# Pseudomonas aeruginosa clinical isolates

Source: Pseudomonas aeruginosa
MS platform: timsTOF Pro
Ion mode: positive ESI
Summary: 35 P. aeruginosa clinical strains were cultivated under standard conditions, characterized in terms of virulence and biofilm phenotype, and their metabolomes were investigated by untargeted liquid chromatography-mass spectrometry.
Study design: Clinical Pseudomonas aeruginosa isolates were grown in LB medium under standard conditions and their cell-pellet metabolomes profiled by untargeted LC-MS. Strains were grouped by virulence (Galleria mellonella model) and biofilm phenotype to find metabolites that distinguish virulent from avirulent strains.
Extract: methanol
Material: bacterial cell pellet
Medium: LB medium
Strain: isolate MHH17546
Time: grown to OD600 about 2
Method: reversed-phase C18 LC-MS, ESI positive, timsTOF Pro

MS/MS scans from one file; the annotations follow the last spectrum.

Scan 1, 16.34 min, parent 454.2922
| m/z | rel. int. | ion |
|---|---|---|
| 55.0538 | 3 |  |
| 57.0332 | 6 | C3H5O+ |
| 57.0695 | 12 | C4H9+ |
| 69.0699 | 2 |  |
| 71.0847 | 7 | C5H11+ |
| 81.0698 | 3 |  |
| 83.0847 | 2 |  |
| 85.1011 | 4 | C6H13+ |
| 95.0853 | 7 | C7H11+ |
| 97.1015 | 3 |  |
| 99.1176 | 2 |  |
| 109.1012 | 4 |  |
| 111.1187 | 2 |  |
| 113.1313 | 1 |  |
| 137.1320 | 3 |  |
| 165.1646 | 1 |  |
| 216.0635 | 2 |  |
| 221.2256 | 2 |  |
| 239.2369 | 3 |  |
| 240.2410 | 1 |  |
| 257.2477 | 8 | C16H33O2+ (loss of C5H12NO5P) |
| 282.2791 | 3 |  |
| 313.2740 | 100 | C19H37O3+ (loss of C2H8NO4P) |
| 314.2774 | 20 |  |
| 315.2815 | 2 |  |
Scan 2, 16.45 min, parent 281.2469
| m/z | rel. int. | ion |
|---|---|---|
| 55.0182 | 9 | C3H3O+ |
| 55.0535 | 52 | C4H7+ |
| 57.0698 | 18 | C4H9+ |
| 67.0536 | 45 | C5H7+ |
| 69.0701 | 48 | C5H9+ |
| 71.0498 | 11 | C4H7O+ |
| 71.0846 | 22 | C5H11+ |
| 79.0530 | 11 |  |
| 81.0695 | 41 | C6H9+ |
| 82.0731 | 11 |  |
| 83.0481 | 13 |  |
| 83.0851 | 100 | C6H11+ (loss of C12H22O2) |
| 85.0644 | 11 | C5H9O+ (loss of C13H24O) |
| 93.0703 | 13 | C7H9+ (loss of C11H24O2) |
| 95.0853 | 23 | C7H11+ (loss of C11H22O2) |
| 96.0880 | 10 |  |
| 97.0660 | 13 |  |
| 97.1012 | 80 | C7H13+ (loss of C11H20O2) |
| 105.0695 | 10 | C8H9+ (loss of C10H24O2) |
| 107.0857 | 11 | C8H11+ (loss of C10H22O2) |
| 109.1013 | 17 | C8H13+ (loss of C10H20O2) |
| 111.0804 | 13 | C7H11O+ (loss of C11H22O) |
| 111.1175 | 34 | C8H15+ (loss of C10H18O2) |
| 119.0853 | 16 | C9H11+ (loss of C9H22O2) |
| 120.0918 | 9 |  |
| 121.1025 | 20 |  |
| 123.0793 | 9 |  |
| 123.1176 | 25 | C9H15+ (loss of C9H18O2) |
| 125.1314 | 22 |  |
| 133.1023 | 19 |  |
| 137.1326 | 17 | C10H17+ (loss of C8H16O2) |
| 149.1305 | 14 |  |
| 167.1405 | 9 |  |
| 181.1589 | 12 | C12H21O+ (loss of C6H12O) |
| 189.1640 | 11 |  |
| 207.1728 | 9 |  |
Scan 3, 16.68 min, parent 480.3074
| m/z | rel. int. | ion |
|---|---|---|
| 55.0528 | 8 |  |
| 57.0312 | 8 |  |
| 57.0694 | 4 | C4H9+ |
| 67.0528 | 3 |  |
| 69.0703 | 14 | C5H9+ |
| 70.0741 | 2 |  |
| 72.0888 | 3 |  |
| 79.0539 | 5 | C6H7+ |
| 81.0695 | 3 |  |
| 83.0854 | 5 | C6H11+ |
| 93.0697 | 4 |  |
| 95.0861 | 10 | C7H11+ |
| 97.0643 | 5 | C6H9O+ |
| 97.1012 | 6 | C7H13+ |
| 98.0609 | 3 |  |
| 109.1001 | 7 |  |
| 111.1154 | 8 |  |
| 117.0913 | 3 |  |
| 119.0842 | 3 |  |
| 121.1005 | 9 | C9H13+ |
| 124.0188 | 3 |  |
| 125.1308 | 3 |  |
| 135.1185 | 4 |  |
| 153.1248 | 4 |  |
| 163.1488 | 2 |  |
| 177.1636 | 3 |  |
| 200.9143 | 3 |  |
| 209.1928 | 3 |  |
| 216.0635 | 3 |  |
| 216.9244 | 3 |  |
| 247.2390 | 5 |  |
| 265.2565 | 3 |  |
| 339.2892 | 100 | C21H39O3+ (loss of C2H8NO4P) |
| 340.2930 | 25 |  |
| 341.2942 | 6 |  |
| 411.0906 | 2 |  |
Scan 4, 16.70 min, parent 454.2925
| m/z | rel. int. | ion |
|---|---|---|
| 45.0325 | 2 |  |
| 45.0452 | 2 |  |
| 57.0689 | 12 | C4H9+ |
| 62.0596 | 19 | C2H8NO+ |
| 67.0537 | 4 |  |
| 69.0713 | 2 |  |
| 71.0844 | 7 |  |
| 81.0694 | 2 |  |
| 83.0845 | 4 |  |
| 85.1000 | 4 |  |
| 95.0596 | 1 |  |
| 95.0865 | 2 |  |
| 97.1028 | 1 |  |
| 98.9851 | 6 | H4O4P+ |
| 99.1177 | 2 |  |
| 100.9890 | 1 |  |
| 101.0448 | 1 |  |
| 109.0144 | 1 |  |
| 109.1027 | 3 |  |
| 124.0143 | 2 |  |
| 137.0976 | 2 |  |
| 142.0263 | 3 |  |
| 142.9399 | 2 |  |
| 155.0108 | 5 | C3H8O5P+ |
| 173.0203 | 2 |  |
| 198.0521 | 6 | C5H13NO5P+ |
| 216.0628 | 10 | C5H15NO6P+ |
| 239.2387 | 5 |  |
| 240.2383 | 2 |  |
| 253.1612 | 2 |  |
| 257.2517 | 3 |  |
| 282.2812 | 8 |  |
| 313.2745 | 100 | C19H37O3+ (loss of C2H8NO4P) |
| 314.2771 | 26 |  |
| 315.2763 | 5 |  |
| 393.2389 | 2 |  |
Scan 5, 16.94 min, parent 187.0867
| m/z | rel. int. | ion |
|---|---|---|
| 56.9411 | 1 |  |
| 57.9415 | 1 |  |
| 65.0380 | 6 | C5H5+ (loss of C6H6N2O) |
| 68.0490 | 5 | C4H6N+ (loss of C7H5NO) |
| 72.9351 | 4 |  |
| 77.0384 | 2 | C6H5+ (loss of C5H6N2O) |
| 85.0292 | 3 |  |
| 89.0372 | 5 |  |
| 92.0502 | 5 | C6H6N+ (loss of C5H5NO) |
| 104.0247 | 1 | C7H4O+• |
| 105.0443 | 3 | C6H5N2+ (loss of C5H6O) |
| 106.0678 | 2 |  |
| 116.0501 | 11 | C8H6N+ (loss of C3H5NO) |
| 126.0443 | 1 |  |
| 130.0677 | 3 |  |
| 132.0435 | 3 | C8H6NO+ (loss of C3H5N) |
| 144.0835 | 2 |  |
| 156.0641 | 2 |  |
| 161.0739 | 2 |  |
| 187.0871 | 100 | C11H11N2O+ precursor |
Scan 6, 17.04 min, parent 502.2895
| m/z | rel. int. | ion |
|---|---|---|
| 55.0534 | 4 |  |
| 67.0532 | 3 |  |
| 69.0696 | 4 |  |
| 71.0477 | 3 |  |
| 80.9466 | 5 |  |
| 84.9571 | 3 |  |
| 95.0855 | 9 | C7H11+ |
| 96.9256 | 4 |  |
| 98.9195 | 3 |  |
| 100.0219 | 3 |  |
| 115.0499 | 3 |  |
| 119.0854 | 3 |  |
| 120.9660 | 12 |  |
| 145.1063 | 3 |  |
| 145.9985 | 7 | C2H6NNaO3P+ |
| 156.9532 | 3 |  |
| 164.0095 | 16 |  |
| 176.9880 | 4 |  |
| 182.0168 | 4 |  |
| 195.0029 | 5 | C3H9NaO6P+ |
| 202.9631 | 4 |  |
| 233.1501 | 4 |  |
| 239.0938 | 3 |  |
| 240.1001 | 3 |  |
| 306.9166 | 3 |  |
| 330.0009 | 3 |  |
| 339.2952 | 8 |  |
| 361.2738 | 4 |  |
| 380.2732 | 5 |  |
| 441.2387 | 23 | C21H39NaO6P+ (loss of C2H7NO) |
| 442.2453 | 5 |  |
| 459.2492 | 100 | C21H41NaO7P+ (loss of C2H5N) |
| 460.2539 | 30 |  |
| 460.2811 | 3 |  |
| 461.2558 | 13 |  |
| 502.2886 | 29 | C23H46NNaO7P+ precursor |
Scan 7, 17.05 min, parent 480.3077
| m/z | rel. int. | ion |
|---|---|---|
| 55.0537 | 10 | C4H7+ |
| 57.0325 | 2 |  |
| 57.0679 | 1 |  |
| 62.0598 | 32 | C2H8NO+ |
| 67.0524 | 2 |  |
| 69.0701 | 4 | C5H9+ |
| 71.0855 | 1 |  |
| 81.0698 | 5 | C6H9+ |
| 83.0845 | 5 | C6H11+ |
| 95.0866 | 8 |  |
| 97.0997 | 3 |  |
| 98.9840 | 6 | H4O4P+ |
| 107.0851 | 2 |  |
| 121.1009 | 2 |  |
| 123.1175 | 2 |  |
| 124.0160 | 3 |  |
| 135.1189 | 2 |  |
| 137.1314 | 2 |  |
| 139.1498 | 1 |  |
| 142.0262 | 9 | C2H9NO4P+ |
| 151.1479 | 3 |  |
| 155.0104 | 17 | C3H8O5P+ |
| 173.0215 | 9 | C3H10O6P+ |
| 194.1157 | 1 |  |
| 195.1391 | 2 |  |
| 198.0521 | 12 | C5H13NO5P+ |
| 216.0630 | 20 | C5H15NO6P+ |
| 265.2519 | 13 | C18H33O+ |
| 308.2958 | 13 | C20H38NO+ (loss of C3H9O6P) |
| 309.2947 | 2 |  |
| 339.2898 | 100 | C21H39O3+ (loss of C2H8NO4P) |
| 340.2931 | 21 |  |
| 341.2977 | 4 |  |
| 419.2532 | 3 |  |
| 462.3029 | 2 |  |
| 480.3122 | 1 | C23H47NO7P+ precursor |
Scan 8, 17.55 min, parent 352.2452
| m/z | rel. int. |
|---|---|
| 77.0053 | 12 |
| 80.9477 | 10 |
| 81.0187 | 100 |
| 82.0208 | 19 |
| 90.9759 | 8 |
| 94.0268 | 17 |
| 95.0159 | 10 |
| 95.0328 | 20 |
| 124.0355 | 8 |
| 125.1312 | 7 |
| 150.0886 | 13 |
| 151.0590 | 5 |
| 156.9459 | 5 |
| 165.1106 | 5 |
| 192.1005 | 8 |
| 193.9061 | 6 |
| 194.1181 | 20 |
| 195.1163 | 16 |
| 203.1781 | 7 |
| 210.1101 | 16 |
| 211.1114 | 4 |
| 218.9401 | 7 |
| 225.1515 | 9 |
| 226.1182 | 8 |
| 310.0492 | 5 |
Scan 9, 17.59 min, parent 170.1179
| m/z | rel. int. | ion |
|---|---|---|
| 46.0658 | 11 | C2H8N+ (loss of C7H8O2) |
| 55.0170 | 9 | C3H3O+ (loss of C6H13NO) |
| 55.0537 | 49 | C4H7+ (loss of C5H9NO2) |
| 56.9648 | 10 |  |
| 57.0325 | 33 |  |
| 65.0355 | 12 |  |
| 67.0546 | 22 | C5H7+ (loss of C4H9NO2) |
| 68.0475 | 10 |  |
| 68.0580 | 8 |  |
| 71.0114 | 9 |  |
| 77.0386 | 24 | C6H5+ (loss of C3H11NO2) |
| 78.0460 | 9 |  |
| 79.0544 | 99 | C6H7+ (loss of C3H9NO2) |
| 80.0593 | 9 |  |
| 81.0323 | 8 |  |
| 81.0698 | 68 | C6H9+ (loss of C3H7NO2) |
| 82.0675 | 12 |  |
| 83.0845 | 26 |  |
| 84.0799 | 16 | C5H10N+ (loss of C4H6O2) |
| 85.0273 | 17 |  |
| 91.0552 | 20 | C7H7+ (loss of C2H9NO2) |
| 93.0340 | 10 | C6H5O+ (loss of C3H11NO) |
| 93.0704 | 100 | C7H9+ (loss of C2H7NO2) |
| 97.0983 | 11 |  |
| 105.0429 | 11 |  |
| 107.0861 | 48 | C8H11+ (loss of CH5NO2) |
| 109.0650 | 26 | C7H9O+ (loss of C2H7NO) |
| 109.1042 | 9 |  |
| 111.0809 | 9 | C7H11O+ (loss of C2H5NO) |
| 117.0698 | 25 | C9H9+ (loss of 2 H2O + NH3) |
| 123.0814 | 19 | C8H11O+ (loss of CH5NO) |
| 125.0978 | 24 |  |
| 128.9250 | 8 |  |
| 135.0802 | 26 | C9H11O+ (loss of H2O + NH3) |
| 153.0901 | 9 | C9H13O2+ (loss of NH3) |
| 170.1176 | 8 | C9H16NO2+ precursor |
Scan 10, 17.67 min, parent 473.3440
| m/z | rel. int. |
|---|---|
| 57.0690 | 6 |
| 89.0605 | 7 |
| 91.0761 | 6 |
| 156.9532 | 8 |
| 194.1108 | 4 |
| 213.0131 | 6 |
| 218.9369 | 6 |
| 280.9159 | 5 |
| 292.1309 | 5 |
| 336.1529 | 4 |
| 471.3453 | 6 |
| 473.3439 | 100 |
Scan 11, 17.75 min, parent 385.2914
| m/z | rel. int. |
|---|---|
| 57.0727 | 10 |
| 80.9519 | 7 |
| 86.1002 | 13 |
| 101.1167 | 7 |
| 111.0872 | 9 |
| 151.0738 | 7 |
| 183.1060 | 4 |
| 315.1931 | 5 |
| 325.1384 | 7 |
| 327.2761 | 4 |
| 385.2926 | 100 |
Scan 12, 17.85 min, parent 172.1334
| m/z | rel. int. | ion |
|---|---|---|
| 45.0314 | 3 |  |
| 54.0415 | 3 |  |
| 55.0539 | 18 | C4H7+ (loss of C5H11NO2) |
| 56.0591 | 3 |  |
| 57.0333 | 6 | C3H5O+ (loss of C6H13NO) |
| 57.0692 | 5 | C4H9+ (loss of C5H9NO2) |
| 59.0477 | 3 |  |
| 65.0389 | 3 |  |
| 67.0538 | 79 | C5H7+ (loss of C4H11NO2) |
| 68.0561 | 9 |  |
| 69.0699 | 4 |  |
| 71.0488 | 4 |  |
| 72.0443 | 8 |  |
| 77.0377 | 4 |  |
| 78.0403 | 4 |  |
| 79.0539 | 4 | C6H7+ (loss of C3H11NO2) |
| 81.0695 | 22 | C6H9+ (loss of C3H9NO2) |
| 82.0726 | 4 |  |
| 83.0843 | 24 |  |
| 90.0468 | 3 |  |
| 91.0537 | 3 |  |
| 93.0689 | 4 | C7H9+ (loss of C2H9NO2) |
| 95.0867 | 13 |  |
| 100.0775 | 4 |  |
| 103.0545 | 4 |  |
| 107.0865 | 5 | C8H11+ (loss of CH7NO2) |
| 109.1016 | 100 | C8H13+ (loss of CH5NO2) |
| 110.1042 | 8 |  |
| 111.0814 | 5 | C7H11O+ (loss of C2H7NO) |
| 112.1136 | 3 |  |
| 118.0659 | 3 |  |
| 131.0605 | 3 |  |
| 137.0951 | 4 |  |
| 144.0682 | 4 |  |
| 145.0694 | 3 |  |
| 155.1068 | 20 | C9H15O2+ (loss of NH3) |
Scan 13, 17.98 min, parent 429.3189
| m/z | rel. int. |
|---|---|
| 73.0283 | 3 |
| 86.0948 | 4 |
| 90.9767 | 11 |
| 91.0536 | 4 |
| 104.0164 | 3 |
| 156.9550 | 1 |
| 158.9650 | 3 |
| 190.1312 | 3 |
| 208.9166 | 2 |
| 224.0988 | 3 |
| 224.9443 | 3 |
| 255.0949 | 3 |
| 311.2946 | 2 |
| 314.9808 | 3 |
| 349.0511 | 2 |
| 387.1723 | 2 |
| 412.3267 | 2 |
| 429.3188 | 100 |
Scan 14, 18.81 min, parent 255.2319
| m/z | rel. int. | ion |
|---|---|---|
| 55.0542 | 63 | C4H7+ |
| 57.0697 | 100 | C4H9+ (loss of C12H22O2) |
| 69.0698 | 79 | C5H9+ (loss of C11H22O2) |
| 71.0851 | 46 | C5H11+ (loss of C11H20O2) |
| 77.0423 | 13 |  |
| 79.0530 | 12 |  |
| 81.0701 | 61 | C6H9+ (loss of C10H22O2) |
| 83.0486 | 16 | C5H7O+ (loss of C11H24O) |
| 83.0855 | 52 | C6H11+ (loss of C10H20O2) |
| 84.0853 | 10 |  |
| 85.0998 | 26 |  |
| 91.0510 | 10 |  |
| 93.0696 | 26 | C7H9+ (loss of C9H22O2) |
| 95.0875 | 20 |  |
| 97.0649 | 80 | C6H9O+ (loss of C10H22O) |
| 97.1015 | 79 | C7H13+ (loss of C9H18O2) |
| 99.0807 | 13 | C6H11O+ (loss of C10H20O) |
| 105.0452 | 19 |  |
| 107.0863 | 30 | C8H11+ (loss of C8H20O2) |
| 109.1003 | 31 | C8H13+ (loss of C8H18O2) |
| 111.0443 | 18 |  |
| 111.0790 | 63 |  |
| 115.0751 | 15 | C6H11O2+ (loss of C10H20) |
| 123.1167 | 26 | C9H15+ (loss of C7H16O2) |
| 125.0978 | 17 |  |
| 135.1168 | 18 | C10H15+ (loss of C6H16O2) |
| 136.1191 | 10 |  |
| 143.1056 | 11 |  |
| 149.1308 | 25 |  |
| 151.1475 | 14 | C11H19+ (loss of C5H12O2) |
| 153.1247 | 11 |  |
| 167.1408 | 12 |  |
| 168.1470 | 12 |  |
| 171.1743 | 11 | C11H23O+ (loss of C5H8O) |
| 200.0663 | 12 |  |
| 219.2060 | 11 |  |
Scan 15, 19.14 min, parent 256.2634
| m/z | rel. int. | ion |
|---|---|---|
| 55.0181 | 1 |  |
| 57.0693 | 7 | C4H9+ (loss of C12H25NO) |
| 60.0437 | 1 |  |
| 69.0698 | 1 | C5H9+ (loss of C11H25NO) |
| 71.0495 | 1 | C4H7O+ (loss of C12H27N) |
| 71.0562 | 1 |  |
| 71.0853 | 4 | C5H11+ (loss of C11H23NO) |
| 72.0442 | 1 |  |
| 74.0595 | 5 | C3H8NO+ (loss of C13H26) |
| 81.0690 | 1 | C6H9+ (loss of C10H25NO) |
| 83.0855 | 2 | C6H11+ (loss of C10H23NO) |
| 85.0643 | 2 |  |
| 85.1004 | 2 | C6H13+ (loss of C10H21NO) |
| 86.1053 | 1 |  |
| 88.0755 | 15 | C4H10NO+ (loss of C12H24) |
| 89.0817 | 1 |  |
| 93.0750 | 1 |  |
| 96.0910 | 1 |  |
| 97.0651 | 1 |  |
| 97.1011 | 1 | C7H13+ (loss of C9H21NO) |
| 99.1165 | 1 |  |
| 100.0758 | 1 | C5H10NO+ (loss of C11H24) |
| 102.0917 | 11 | C5H12NO+ (loss of C11H22) |
| 109.1012 | 1 |  |
| 111.1155 | 1 |  |
| 114.0913 | 1 |  |
| 116.1067 | 4 | C6H14NO+ (loss of C10H20) |
| 158.1557 | 1 |  |
| 159.1583 | 1 |  |
| 167.1425 | 1 |  |
| 202.1536 | 1 |  |
| 228.2375 | 1 |  |
| 256.2639 | 100 | C16H34NO+ precursor |
Scan 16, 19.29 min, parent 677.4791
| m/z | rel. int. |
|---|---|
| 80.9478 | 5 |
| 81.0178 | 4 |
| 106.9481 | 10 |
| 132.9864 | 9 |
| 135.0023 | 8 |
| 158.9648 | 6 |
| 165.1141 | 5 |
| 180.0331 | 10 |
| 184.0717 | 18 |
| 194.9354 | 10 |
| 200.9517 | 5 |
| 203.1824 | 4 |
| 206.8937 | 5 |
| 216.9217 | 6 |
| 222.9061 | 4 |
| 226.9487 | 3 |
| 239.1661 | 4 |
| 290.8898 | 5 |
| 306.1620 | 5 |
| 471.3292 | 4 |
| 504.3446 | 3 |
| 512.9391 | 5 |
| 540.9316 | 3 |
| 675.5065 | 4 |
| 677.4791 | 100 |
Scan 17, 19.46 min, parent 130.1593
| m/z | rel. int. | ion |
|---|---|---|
| 63.0007 | 8 |  |
| 84.0801 | 10 |  |
| 88.1117 | 61 | C5H14N+ (loss of C3H6) |
| 89.1091 | 5 |  |
| 90.0127 | 7 |  |
| 105.0453 | 3 |  |
| 130.1596 | 100 | C8H20N+ precursor |
Scan 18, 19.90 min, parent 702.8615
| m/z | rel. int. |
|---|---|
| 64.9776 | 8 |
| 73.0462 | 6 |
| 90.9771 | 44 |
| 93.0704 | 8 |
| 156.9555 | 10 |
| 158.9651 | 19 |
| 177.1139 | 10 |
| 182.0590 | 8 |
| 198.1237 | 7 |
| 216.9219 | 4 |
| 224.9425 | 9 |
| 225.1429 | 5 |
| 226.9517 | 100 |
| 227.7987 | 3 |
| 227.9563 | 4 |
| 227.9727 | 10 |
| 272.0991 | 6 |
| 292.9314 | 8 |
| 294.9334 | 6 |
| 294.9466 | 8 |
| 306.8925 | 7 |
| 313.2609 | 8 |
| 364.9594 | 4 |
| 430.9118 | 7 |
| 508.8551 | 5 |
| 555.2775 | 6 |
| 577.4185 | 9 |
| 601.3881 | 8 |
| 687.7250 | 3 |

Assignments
1 (454.2922): lysophosphatidylethanolamine; LPE 16:0; C21H44NO7P; [M+H]+.
2 (281.2469): Composition C18H33O2+; not identified further. Likely class: Fatty Acyls.
3 (480.3074): LPE 18:1, C23H46NO7P, [M+H]+; lysophosphatidylethanolamine by its class-specific fragments. Double-bond position and branching are not determined.
4 (454.2925): lysophosphatidylethanolamine; LPE 16:0; C21H44NO7P; [M+H]+.
5 (187.0867): C11H11N2O+; most likely C11H10N2O as [M+H]+. No structure assigned.
Possible structures for C11H10N2O [M+H]+ (probability): 0.39 Deoxyvasicinone, O=c1c2ccccc2nc2n1CCC2; 0.61 other
6 (502.2895): C23H46NNaO7P+; most likely C23H46NO7P as [M+Na]+. No structure assigned.
7 (480.3077): [M+H]+ of LPE 18:1, C23H46NO7P (rule-based lipid annotation).
8 (352.2452): Unassigned.
9 (170.1179): Composition C9H16NO2+; not identified further.
10 (473.3440): Not annotated.
11 (385.2914): Unassigned.
12 (172.1334): Composition C9H18NO2+; not identified further.
13 (429.3189): Unassigned.
14 (255.2319): Composition C16H31O2+; not identified further. Likely class: Fatty Acyls.
15 (256.2634): [M+H]+, C16H33NO, C(CCCCCCCCCCCCCC)C(N)=O, Palmitamide [level 2] Lipid shorthand: FA 16:0 amide. Chain isomers are possible. Class: Lipids and lipid-like molecules / Fatty Acyls.
16 (677.4791): No annotation.
17 (130.1593): Composition C8H20N+; not identified further. Likely class: Organonitrogen compounds.
18 (702.8615): No confident match or formula.
